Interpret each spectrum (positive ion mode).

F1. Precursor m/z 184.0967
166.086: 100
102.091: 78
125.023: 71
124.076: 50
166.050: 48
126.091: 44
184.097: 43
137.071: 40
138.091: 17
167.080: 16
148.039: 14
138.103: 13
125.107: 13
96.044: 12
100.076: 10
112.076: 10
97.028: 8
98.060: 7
Ion formula C9H14NO3+; adduct and structure open. Confidence 1.00. Elutes at 0.5 min.
Assigned peaks: 96.044 C5H6NO+ loss of C4H8O2 | 97.028 C5H5O2+ loss of C4H9NO | 98.060 C5H8NO+ loss of C4H6O2 | 100.076 C5H10NO+ loss of C4H4O2 | 102.091 C5H12NO+ loss of C4H2O2 | 112.076 C6H10NO+ loss of C3H4O2 | 124.076 C7H10NO+ loss of C2H4O2 | 125.023 C6H5O3+ loss of C3H9N | 126.091 C7H12NO+ loss of C2H2O2 | 138.091 C8H12NO+ loss of CH2O2 | 166.086 C9H12NO2+ loss of H2O | 184.097 precursor

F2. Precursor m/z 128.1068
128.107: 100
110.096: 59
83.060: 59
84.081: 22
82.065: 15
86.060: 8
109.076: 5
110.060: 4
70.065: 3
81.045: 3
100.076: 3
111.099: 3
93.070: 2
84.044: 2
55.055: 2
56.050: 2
Ion C7H14NO+, likely [M+H]+ of C7H13NO; structure open. Confidence 0.90. Elutes at 0.3 min.
Ranked candidates for C7H13NO [M+H]+: 3-quinuclidinol, OC1CN2CCC1CC2, p=33% | 1-methyl-2,3,6,7-tetrahydroazepin-3-ol, CN1CCC=CC(O)C1, p=4% | other, p=63%
Assigned peaks: 70.065 C4H8N+ loss of C3H6O | 82.065 C5H8N+ loss of C2H6O | 84.081 C5H10N+ loss of C2H4O | 86.060 C4H8NO+ loss of C3H6 | 100.076 C5H10NO+ loss of C2H4 | 110.096 C7H12N+ loss of H2O | 128.107 precursor

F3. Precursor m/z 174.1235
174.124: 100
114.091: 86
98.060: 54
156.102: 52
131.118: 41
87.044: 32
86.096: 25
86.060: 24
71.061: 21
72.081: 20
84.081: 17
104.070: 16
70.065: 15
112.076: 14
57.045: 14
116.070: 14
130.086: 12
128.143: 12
Ion C7H16N3O2+, likely [M+H]+ of C7H15N3O2; structure open. Confidence 0.92. Elutes at 0.5 min.
Ranked candidates for C7H15N3O2 [M+H]+: CN=C(NC)NCCCC(=O)O (in silico), p=9% | N-[4-(carbamoylamino)butyl]acetamide, CC(=O)NCCCCNC(N)=O (in silico), p=9% | other, p=82%
Assigned peaks: 57.045 C2H5N2+ | 70.065 C4H8N+ | 71.061 C3H7N2+ | 72.081 C4H10N+ | 84.081 C5H10N+ loss of C2H6N2O2 | 86.060 C4H8NO+ loss of C3H8N2O | 86.096 C5H12N+ loss of C2H4N2O2 | 87.044 C4H7O2+ loss of C3H9N3 | 98.060 C5H8NO+ loss of C2H8N2O | 104.070 C4H10NO2+ loss of C3H6N2 | 112.076 C6H10NO+ loss of CH6N2O | 114.091 C6H12NO+ loss of CH4N2O | 116.070 C5H10NO2+ loss of C2H6N2 | 130.086 C6H12NO2+ loss of CH4N2 | 131.118 C6H15N2O+ loss of HNCO | 174.124 precursor

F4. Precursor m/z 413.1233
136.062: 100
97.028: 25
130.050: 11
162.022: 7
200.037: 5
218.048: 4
Ion C15H21N6O6S+, likely [M+H]+ of C15H20N6O6S; structure open. Likely class: 5'-deoxyribonucleosides. Confidence 0.99. Elutes at 0.5 min.
Ranked candidates for C15H20N6O6S [M+H]+: CC(=O)NC(CSCC1OC(n2cnc3c(N)ncnc32)C(O)C1O)C(=O)O (in silico), p=22% | other, p=78%
Assigned peaks: 97.028 C5H5O2+ | 130.050 C5H8NO3+ | 136.062 C5H6N5+ | 162.022 C5H8NO3S+ | 200.037 C8H10NO3S+ | 218.048 C8H12NO4S+

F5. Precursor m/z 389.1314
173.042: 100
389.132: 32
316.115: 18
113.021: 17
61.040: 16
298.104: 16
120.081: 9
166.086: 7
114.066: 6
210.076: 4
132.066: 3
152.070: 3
Ion C17H22N2NaO7+, likely [M+Na]+ of C17H22N2O7; structure open. Confidence 0.92. Elutes at 0.5 min.
Ranked candidates for C17H22N2O7 [M+Na]+: O=C(O)C1Cc2c([nH]c3ccccc23)C(C(O)C(O)C(O)C(O)CO)N1, p=49% | Tryptophan 2-C-mannoside, NC(Cc1c(C2OC(CO)C(O)C(O)C2O)[nH]c2ccccc12)C(=O)O, p=15% | CCC(O)C(O)(O)C(O)(O)C1NC(C(=O)O)Cc2c1[nH]c1ccccc21, p=4% | other, p=32%
Assigned peaks: 113.021 C3H6NaO3+ | 120.081 C8H10N+ | 166.086 C9H12NO2+ | 173.042 C5H10NaO5+ | 298.104 C15H17NNaO4+ loss of C2H5NO3 | 316.115 C15H19NNaO5+ loss of C2H3NO2 | 389.132 precursor

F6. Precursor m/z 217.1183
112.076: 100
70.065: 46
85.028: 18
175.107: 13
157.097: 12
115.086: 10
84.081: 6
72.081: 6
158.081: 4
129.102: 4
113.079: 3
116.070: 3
[M+H]+, C9H16N2O4, C(C)(=O)NCCCC(NC(C)=O)C(=O)O, 2,5-Bis(acetylamino)pentanoic acid [level 2]. Elutes at 0.4 min.
Assigned peaks: 70.065 C4H8N+ | 72.081 C4H10N+ | 84.081 C5H10N+ | 85.028 C4H5O2+ | 112.076 C6H10NO+ | 115.086 C5H11N2O+ | 116.070 C5H10NO2+ | 129.102 C6H13N2O+ loss of C3H4O3 | 157.097 C7H13N2O2+ loss of C2H4O2 | 158.081 C7H12NO3+ loss of C2H5NO | 175.107 C7H15N2O3+ loss of C2H2O

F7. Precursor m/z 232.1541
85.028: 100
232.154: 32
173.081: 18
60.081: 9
Fragments are those of a acylcarnitine. Mass fits CAR 4:0, C11H21NO4, as [M+H]+. Branching and the place of the chain on the backbone are not determined. Elutes at 0.5 min.
Assigned peaks: 60.081 C3H10N+ | 85.028 C4H5O2+ | 173.081 C8H13O4+ loss of C3H9N | 232.154 precursor

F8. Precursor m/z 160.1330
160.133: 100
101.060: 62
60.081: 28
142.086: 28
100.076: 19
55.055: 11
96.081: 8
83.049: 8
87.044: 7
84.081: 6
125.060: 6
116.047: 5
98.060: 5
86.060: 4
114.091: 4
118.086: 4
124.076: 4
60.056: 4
Ion formula C8H18NO2+; adduct and structure open. Confidence 1.00. Elutes at 0.3 min.
Assigned peaks: 55.055 C4H7+ | 60.081 C3H10N+ | 83.049 C5H7O+ loss of C3H11NO | 84.081 C5H10N+ loss of C3H8O2 | 86.060 C4H8NO+ loss of C4H10O | 87.044 C4H7O2+ loss of C4H11N | 96.081 C6H10N+ loss of C2H8O2 | 98.060 C5H8NO+ loss of C3H10O | 100.076 C5H10NO+ loss of C3H8O | 101.060 C5H9O2+ loss of C3H9N | 114.091 C6H12NO+ loss of C2H6O | 118.086 C5H12NO2+ loss of C3H6 | 160.133 precursor

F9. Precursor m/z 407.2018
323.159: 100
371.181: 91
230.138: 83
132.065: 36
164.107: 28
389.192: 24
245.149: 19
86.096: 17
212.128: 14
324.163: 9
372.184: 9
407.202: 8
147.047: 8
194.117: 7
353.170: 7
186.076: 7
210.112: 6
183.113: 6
Ion C17H31N2O9+, likely [M+H]+ of C17H30N2O9; structure open. Likely class: Carboxylic acids and derivatives. Confidence 0.97. Elutes at 0.4 min.
Assigned peaks: 86.096 C5H12N+ | 132.065 C5H10NO3+ | 164.107 C10H14NO+ | 183.113 C9H15N2O2+ | 186.076 C8H12NO4+ | 194.117 C11H16NO2+ | 210.112 C11H16NO3+ | 212.128 C11H18NO3+ | 230.138 C11H20NO4+ | 245.149 C11H21N2O4+ | 323.159 C16H23N2O5+ loss of CH8O4 | 353.170 C17H25N2O6+ loss of 3 H2O | 371.181 C17H27N2O7+ loss of 2 H2O | 389.192 C17H29N2O8+ loss of H2O | 407.202 precursor

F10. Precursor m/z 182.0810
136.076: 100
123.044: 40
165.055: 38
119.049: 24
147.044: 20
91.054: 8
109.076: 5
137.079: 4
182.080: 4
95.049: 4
C9H11NO3, seen as [M+H]+. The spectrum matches Tyrosine, NC(Cc1ccc(O)cc1)C(=O)O (MSI level 2). Regioisomers cannot be ruled out by MS2. Belongs to Carboxylic acids and derivatives. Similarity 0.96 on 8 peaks. Elutes at 0.3 min.
Assigned peaks: 91.054 C7H7+ loss of C2H5NO3 | 95.049 C6H7O+ loss of C3H5NO2 | 119.049 C8H7O+ loss of CH5NO2 | 123.044 C7H7O2+ loss of C2H5NO | 136.076 C8H10NO+ loss of CH2O2 | 147.044 C9H7O2+ loss of H2O + NH3 | 165.055 C9H9O3+ loss of NH3 | 182.080 precursor

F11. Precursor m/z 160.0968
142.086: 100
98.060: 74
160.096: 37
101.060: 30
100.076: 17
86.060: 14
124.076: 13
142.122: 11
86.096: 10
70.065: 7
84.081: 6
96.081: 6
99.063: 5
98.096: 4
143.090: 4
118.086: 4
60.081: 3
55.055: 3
Ion formula C7H14NO3+; adduct and structure open. Confidence 1.00. Elutes at 0.4 min.
Assigned peaks: 70.065 C4H8N+ loss of C3H6O3 | 84.081 C5H10N+ loss of C2H4O3 | 86.060 C4H8NO+ loss of C3H6O2 | 86.096 C5H12N+ loss of C2H2O3 | 96.081 C6H10N+ loss of CH2O2 + H2O | 98.060 C5H8NO+ loss of C2H6O2 | 100.076 C5H10NO+ loss of C2H4O2 | 101.060 C5H9O2+ loss of C2H5NO | 124.076 C7H10NO+ loss of 2 H2O | 142.086 C7H12NO2+ loss of H2O | 160.096 precursor

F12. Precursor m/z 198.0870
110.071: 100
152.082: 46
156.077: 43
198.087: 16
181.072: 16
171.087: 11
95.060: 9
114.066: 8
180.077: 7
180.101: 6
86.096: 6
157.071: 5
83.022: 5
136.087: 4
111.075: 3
[M+H]+ of N-Acetylhistidine (C8H11N3O3); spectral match. CC(=O)NC(Cc1c[nH]cn1)C(=O)O. Class: Organic acids and derivatives > Carboxylic acids and derivatives. Elutes at 0.3 min.
Assigned peaks: 86.096 C5H12N+ | 95.060 C5H7N2+ | 110.071 C5H8N3+ histidine immonium | 114.066 C4H8N3O+ loss of C4H4O2 | 136.087 C7H10N3+ loss of CH2O3 | 152.082 C7H10N3O+ loss of CH2O2 | 156.077 C6H10N3O2+ loss of C2H2O | 180.077 C8H10N3O2+ loss of H2O | 198.087 precursor

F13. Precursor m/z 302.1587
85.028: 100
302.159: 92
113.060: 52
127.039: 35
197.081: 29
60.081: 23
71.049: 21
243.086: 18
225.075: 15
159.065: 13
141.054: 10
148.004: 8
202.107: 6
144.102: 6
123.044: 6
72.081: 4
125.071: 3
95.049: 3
Level 3: CAR 7:2;O2 | C14H23NO6 | [M+H]+. Elutes at 0.5 min.
Assigned peaks: 60.081 C3H10N+ | 71.049 C4H7O+ | 72.081 C4H10N+ | 85.028 C4H5O2+ | 113.060 C6H9O2+ | 123.044 C7H7O2+ | 127.039 C6H7O3+ | 141.054 C7H9O3+ | 144.102 C7H14NO2+ | 159.065 C7H11O4+ | 197.081 C10H13O4+ | 202.107 C9H16NO4+ | 225.075 C11H13O5+ loss of C3H11NO | 243.086 C11H15O6+ loss of C3H9N | 302.159 precursor

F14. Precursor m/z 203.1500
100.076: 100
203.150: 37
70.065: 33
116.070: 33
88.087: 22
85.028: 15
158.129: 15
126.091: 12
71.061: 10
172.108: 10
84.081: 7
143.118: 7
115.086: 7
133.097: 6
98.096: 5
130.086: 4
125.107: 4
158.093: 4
Ion C8H19N4O2+, likely [M+H]+ of C8H18N4O2; structure open. Likely class: Carboxylic acids and derivatives. Confidence 0.96. Elutes at 0.3 min.
Ranked candidates for C8H18N4O2 [M+H]+: Symmetric dimethylarginine, CN=C(NC)NCCCC(N)C(=O)O, p=42% | other, p=58%
Assigned peaks: 70.065 C4H8N+ | 71.061 C3H7N2+ | 84.081 C5H10N+ | 85.028 C4H5O2+ | 88.087 C3H10N3+ | 98.096 C6H12N+ | 100.076 C5H10NO+ | 115.086 C5H11N2O+ loss of C3H8N2O | 116.070 C5H10NO2+ loss of C3H9N3 | 125.107 C7H13N2+ loss of CH6N2O2 | 126.091 C7H12NO+ loss of CH7N3O | 130.086 C6H12NO2+ loss of C2H7N3 | 133.097 C5H13N2O2+ loss of C3H6N2 | 143.118 C7H15N2O+ loss of CH4N2O | 158.129 C7H16N3O+ loss of CH3NO | 172.108 C7H14N3O2+ loss of CH5N | 203.150 precursor

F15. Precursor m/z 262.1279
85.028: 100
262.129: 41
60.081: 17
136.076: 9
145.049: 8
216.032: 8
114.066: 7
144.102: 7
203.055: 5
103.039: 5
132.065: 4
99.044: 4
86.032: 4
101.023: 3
acylcarnitine; CAR 4:1;O2; C11H19NO6; [M+H]+. Only the carbons, unsaturation and extra oxygens of the chain are known. Elutes at 0.4 min.
Assigned peaks: 60.081 C3H10N+ | 85.028 C4H5O2+ | 103.039 C4H7O3+ | 136.076 C8H10NO+ | 144.102 C7H14NO2+ | 145.049 C6H9O4+ | 203.055 C8H11O6+ loss of C3H9N | 262.129 precursor

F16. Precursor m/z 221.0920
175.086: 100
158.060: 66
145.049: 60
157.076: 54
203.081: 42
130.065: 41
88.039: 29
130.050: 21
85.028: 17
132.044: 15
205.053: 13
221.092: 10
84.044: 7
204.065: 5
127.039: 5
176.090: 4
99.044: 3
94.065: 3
Ion C11H13N2O3+, likely [M+H]+ of C11H12N2O3; structure open. Confidence 0.99. Elutes at 0.4 min.
Ranked candidates for C11H12N2O3 [M+H]+: Oxindolylalanine, NC(CC1C(=O)Nc2ccccc21)C(=O)O, p=33% | O=C(O)C1CC2(O)c3ccccc3NC2N1, p=12% | O=CC1CC2(O)c3ccccc3NC2(O)N1, p=5% | other, p=50%
Assigned peaks: 84.044 C4H6NO+ | 85.028 C4H5O2+ | 88.039 C3H6NO2+ | 127.039 C6H7O3+ loss of C5H6N2 | 130.050 C5H8NO3+ loss of C6H5N | 130.065 C9H8N+ loss of C2H5NO3 | 132.044 C8H6NO+ loss of C3H7NO2 | 157.076 C10H9N2+ loss of CH2O2 + H2O | 158.060 C10H8NO+ loss of CH5NO2 | 175.086 C10H11N2O+ loss of CH2O2 | 203.081 C11H11N2O2+ loss of H2O | 204.065 C11H10NO3+ loss of NH3 | 221.092 precursor

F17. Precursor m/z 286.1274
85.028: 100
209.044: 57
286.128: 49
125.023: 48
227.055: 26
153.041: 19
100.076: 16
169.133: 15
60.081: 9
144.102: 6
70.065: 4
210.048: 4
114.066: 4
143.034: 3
Ion C13H20NO6+, likely [M+H]+ of C13H19NO6; structure open. Confidence 0.86. Elutes at 0.4 min.
Ranked candidates for C13H19NO6 [M+H]+: 5-hydroxymethyl-2-furoylcarnitine, C[N+](C)(C)CC(CC(=O)[O-])OC(=O)c1ccc(CO)o1, p=51% | C=C(C(=C)C(=O)OC(CC(=O)[O-])C[N+](C)(C)C)C(=O)O, p=6% | other, p=43%
Assigned peaks: 60.081 C3H10N+ | 70.065 C4H8N+ | 85.028 C4H5O2+ | 100.076 C5H10NO+ | 125.023 C6H5O3+ | 144.102 C7H14NO2+ | 209.044 C10H9O5+ loss of C3H11NO | 227.055 C10H11O6+ loss of C3H9N | 286.128 precursor

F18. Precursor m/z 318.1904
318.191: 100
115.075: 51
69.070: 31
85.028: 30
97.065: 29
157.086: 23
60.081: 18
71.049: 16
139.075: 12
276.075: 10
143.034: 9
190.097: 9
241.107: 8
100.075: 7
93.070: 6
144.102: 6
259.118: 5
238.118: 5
CAR 8:1;O2, C15H27NO6, [M+H]+; acylcarnitine by its class-specific fragments. The places of the oxygens and of any double bond are not determined. Elutes at 0.5 min.
Assigned peaks: 60.081 C3H10N+ | 69.070 C5H9+ | 71.049 C4H7O+ | 85.028 C4H5O2+ | 93.070 C7H9+ | 97.065 C6H9O+ | 100.075 C5H10NO+ | 115.075 C6H11O2+ | 139.075 C8H11O2+ | 143.034 C6H7O4+ | 144.102 C7H14NO2+ | 157.086 C8H13O3+ | 241.107 C12H17O5+ loss of C3H11NO | 259.118 C12H19O6+ loss of C3H9N | 318.191 precursor

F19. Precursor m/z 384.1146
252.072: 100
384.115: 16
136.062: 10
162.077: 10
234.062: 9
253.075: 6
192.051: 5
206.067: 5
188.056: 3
Level 2: S-N6-succinyladenosine | C14H17N5O8 | [M+H]+ | N(c1ncnc2c1ncn2C1OC(CO)C(O)C1O)C(CC(=O)O)C(=O)O Stereochemistry is not determined. (Nucleosides, nucleotides, and analogues / Purine nucleosides). Elutes at 0.5 min.
Assigned peaks: 136.062 C5H6N5+ protonated adenine | 162.077 C7H8N5+ | 188.056 C8H6N5O+ | 192.051 C7H6N5O2+ | 206.067 C8H8N5O2+ | 234.062 C9H8N5O3+ | 252.072 C9H10N5O4+ from *n1cnc2c(NC(CC(=O)O)C(=O)O)ncnc21 | 384.115 precursor

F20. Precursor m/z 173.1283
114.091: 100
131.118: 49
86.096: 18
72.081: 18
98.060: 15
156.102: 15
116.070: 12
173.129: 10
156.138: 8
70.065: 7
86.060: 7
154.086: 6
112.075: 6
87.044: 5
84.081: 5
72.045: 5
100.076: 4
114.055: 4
Ion formula C8H17N2O2+; adduct and structure open. Likely class: Carboxylic acids and derivatives. Confidence 1.00. Elutes at 0.5 min.
Assigned peaks: 70.065 C4H8N+ | 72.045 C3H6NO+ | 72.081 C4H10N+ | 84.081 C5H10N+ loss of C3H7NO2 | 86.060 C4H8NO+ loss of C4H9NO | 86.096 C5H12N+ loss of C3H5NO2 | 87.044 C4H7O2+ loss of C4H10N2 | 98.060 C5H8NO+ loss of C3H9NO | 100.076 C5H10NO+ loss of C3H7NO | 112.075 C6H10NO+ loss of C2H7NO | 114.055 C5H8NO2+ loss of C3H9N | 114.091 C6H12NO+ loss of C2H5NO | 116.070 C5H10NO2+ loss of C3H7N | 131.118 C6H15N2O+ loss of C2H2O | 156.102 C8H14NO2+ loss of NH3 | 173.129 precursor

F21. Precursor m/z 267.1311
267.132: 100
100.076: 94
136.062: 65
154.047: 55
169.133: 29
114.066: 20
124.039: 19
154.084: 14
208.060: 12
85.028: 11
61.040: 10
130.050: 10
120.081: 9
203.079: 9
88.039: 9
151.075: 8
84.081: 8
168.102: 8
Ion C11H20N2NaO4+, likely [M+Na]+ of C11H20N2O4; structure open. Likely class: Carboxylic acids and derivatives. Confidence 0.92. Elutes at 0.4 min.
Assigned peaks: 84.081 C5H10N+ | 85.028 C4H5O2+ | 88.039 C3H6NO2+ | 100.076 C5H10NO+ | 120.081 C8H10N+ | 124.039 C6H6NO2+ | 130.050 C5H8NO3+ | 151.075 C9H11O2+ | 154.047 C5H9NNaO3+ | 154.084 C6H13NNaO2+ | 168.102 C9H14NO2+ loss of C2H6NNaO2 | 169.133 C9H17N2O+ loss of C2H3NaO3 | 267.132 precursor

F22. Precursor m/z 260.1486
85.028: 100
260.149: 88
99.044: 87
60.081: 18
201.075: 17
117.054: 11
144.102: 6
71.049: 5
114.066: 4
Lipid: CAR 5:1;O (C12H21NO5, [M+H]+). Elutes at 0.4 min.
Assigned peaks: 60.081 C3H10N+ | 71.049 C4H7O+ | 85.028 C4H5O2+ | 99.044 C5H7O2+ | 117.054 C5H9O3+ | 144.102 C7H14NO2+ | 201.075 C9H13O5+ loss of C3H9N | 260.149 precursor

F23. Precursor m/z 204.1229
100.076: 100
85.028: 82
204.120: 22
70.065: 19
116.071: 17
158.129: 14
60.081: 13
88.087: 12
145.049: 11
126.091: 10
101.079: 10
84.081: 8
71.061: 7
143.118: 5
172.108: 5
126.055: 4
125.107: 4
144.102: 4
Ion formula C9H18NO4+; adduct and structure open. Confidence 1.00. Elutes at 0.3 min.
Assigned peaks: 60.081 C3H10N+ | 70.065 C4H8N+ | 84.081 C5H10N+ | 85.028 C4H5O2+ | 100.076 C5H10NO+ | 116.071 C5H10NO2+ loss of C4H8O2 | 126.055 C6H8NO2+ loss of C3H10O2 | 126.091 C7H12NO+ loss of C2H6O3 | 145.049 C6H9O4+ loss of C3H9N

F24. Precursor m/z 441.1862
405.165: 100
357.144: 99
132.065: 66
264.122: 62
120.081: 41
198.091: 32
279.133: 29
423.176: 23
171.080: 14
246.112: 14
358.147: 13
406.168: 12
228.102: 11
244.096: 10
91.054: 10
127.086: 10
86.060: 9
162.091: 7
Ion C20H29N2O9+, likely [M+H]+ of C20H28N2O9; structure open. Confidence 0.99. Elutes at 0.5 min.
Ranked candidates for C20H28N2O9 [M+H]+: O=C(CNC(Cc1ccccc1)C(=O)N1CC(O)CC1C(=O)O)C(O)C(O)C(O)CO (in silico), p=19% | other, p=81%
Assigned peaks: 86.060 C4H8NO+ | 91.054 C7H7+ | 120.081 C8H10N+ | 127.086 C6H11N2O+ | 132.065 C5H10NO3+ | 162.091 C10H12NO+ | 171.080 C12H11O+ | 198.091 C13H12NO+ | 228.102 C14H14NO2+ | 244.096 C14H14NO3+ | 246.112 C14H16NO3+ | 264.122 C14H18NO4+ | 279.133 C14H19N2O4+ | 357.144 C19H21N2O5+ loss of CH8O4 | 405.165 C20H25N2O7+ loss of 2 H2O | 423.176 C20H27N2O8+ loss of H2O

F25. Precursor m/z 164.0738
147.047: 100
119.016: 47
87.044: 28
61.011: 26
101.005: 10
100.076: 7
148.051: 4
Ion formula C6H14NO2S+; adduct and structure open. Likely class: Carboxylic acids and derivatives. Confidence 1.00. Elutes at 0.4 min.
Assigned peaks: 61.011 C2H5S+ | 87.044 C4H7O2+ loss of C2H7NS | 100.076 C5H10NO+ loss of CH4OS | 101.005 C4H5OS+ loss of C2H9NO | 119.016 C4H7O2S+ loss of C2H7N | 147.047 C6H11O2S+ loss of NH3

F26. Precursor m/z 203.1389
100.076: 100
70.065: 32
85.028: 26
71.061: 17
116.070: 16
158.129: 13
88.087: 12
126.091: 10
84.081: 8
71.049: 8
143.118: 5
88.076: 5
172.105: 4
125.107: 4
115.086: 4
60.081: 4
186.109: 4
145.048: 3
Ion formula C9H19N2O3+; adduct and structure open. Confidence 1.00. Elutes at 0.3 min.
Assigned peaks: 70.065 C4H8N+ | 71.049 C4H7O+ | 71.061 C3H7N2+ | 84.081 C5H10N+ | 85.028 C4H5O2+ | 88.076 C4H10NO+ | 100.076 C5H10NO+ | 116.070 C5H10NO2+ loss of C4H9NO | 125.107 C7H13N2+ loss of C2H6O3 | 126.091 C7H12NO+ loss of C2H7NO2 | 143.118 C7H15N2O+ loss of C2H4O2

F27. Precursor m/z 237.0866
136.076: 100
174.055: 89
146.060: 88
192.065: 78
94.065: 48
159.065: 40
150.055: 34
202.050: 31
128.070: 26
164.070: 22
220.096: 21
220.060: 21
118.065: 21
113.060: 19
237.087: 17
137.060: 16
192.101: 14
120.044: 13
[M+H]+ of C11H12N2O4. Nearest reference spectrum Formylkynurenine, NC(CC(=O)c1ccccc1NC=O)C(=O)O; the fit is partial, so an isomer is as likely. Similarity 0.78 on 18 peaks. Elutes at 0.5 min.
Assigned peaks: 94.065 C6H8N+ | 118.065 C8H8N+ | 120.044 C7H6NO+ | 136.076 C8H10NO+ | 146.060 C9H8NO+ loss of C2H5NO3 | 150.055 C8H8NO2+ loss of C3H5NO2 | 164.070 C9H10NO2+ loss of C2H3NO2 | 174.055 C10H8NO2+ loss of CH5NO2 | 192.065 C10H10NO3+ loss of CH3NO | 202.050 C11H8NO3+ loss of H2O + NH3 | 220.060 C11H10NO4+ loss of NH3 | 237.087 precursor

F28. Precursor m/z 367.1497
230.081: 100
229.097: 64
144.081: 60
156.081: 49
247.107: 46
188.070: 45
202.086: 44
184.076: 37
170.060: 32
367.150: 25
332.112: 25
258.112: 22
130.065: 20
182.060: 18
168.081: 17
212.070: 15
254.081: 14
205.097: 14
Formula C17H22N2O7 ([M+H]+), rings plus double bonds: 8. No structure assigned. Elutes at 0.4 min.
Assigned peaks: 130.065 C9H8N+ | 144.081 C10H10N+ | 156.081 C11H10N+ | 168.081 C12H10N+ | 170.060 C11H8NO+ | 182.060 C12H8NO+ | 184.076 C12H10NO+ | 188.070 C11H10NO2+ | 202.086 C12H12NO2+ | 205.097 C11H13N2O2+ | 229.097 C13H13N2O2+ | 230.081 C13H12NO3+ | 247.107 C13H15N2O3+ | 254.081 C15H12NO3+ | 258.112 C15H16NO3+ | 332.112 C17H18NO6+ loss of H2O + NH3 | 367.150 precursor

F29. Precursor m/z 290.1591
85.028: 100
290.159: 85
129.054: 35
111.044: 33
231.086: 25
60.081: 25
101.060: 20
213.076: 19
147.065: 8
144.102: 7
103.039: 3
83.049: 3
C13H23NO6, seen as [M+H]+: CAR 6:1;O2. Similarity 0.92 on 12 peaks. Elutes at 0.5 min.
Assigned peaks: 60.081 C3H10N+ | 83.049 C5H7O+ | 85.028 C4H5O2+ | 101.060 C5H9O2+ | 103.039 C4H7O3+ | 111.044 C6H7O2+ | 129.054 C6H9O3+ | 144.102 C7H14NO2+ | 213.076 C10H13O5+ loss of C3H11NO | 231.086 C10H15O6+ loss of C3H9N | 290.159 precursor

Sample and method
Organism or sample type: Homo sapiens
MS platform: Q Exactive
Sample metadata: clinical group: type 1 diabetes, overweight; material: urine; method: C18 RP-UHPLC, positive mode, Q Exactive
Project: IIN - Seed Urine Data
Accession: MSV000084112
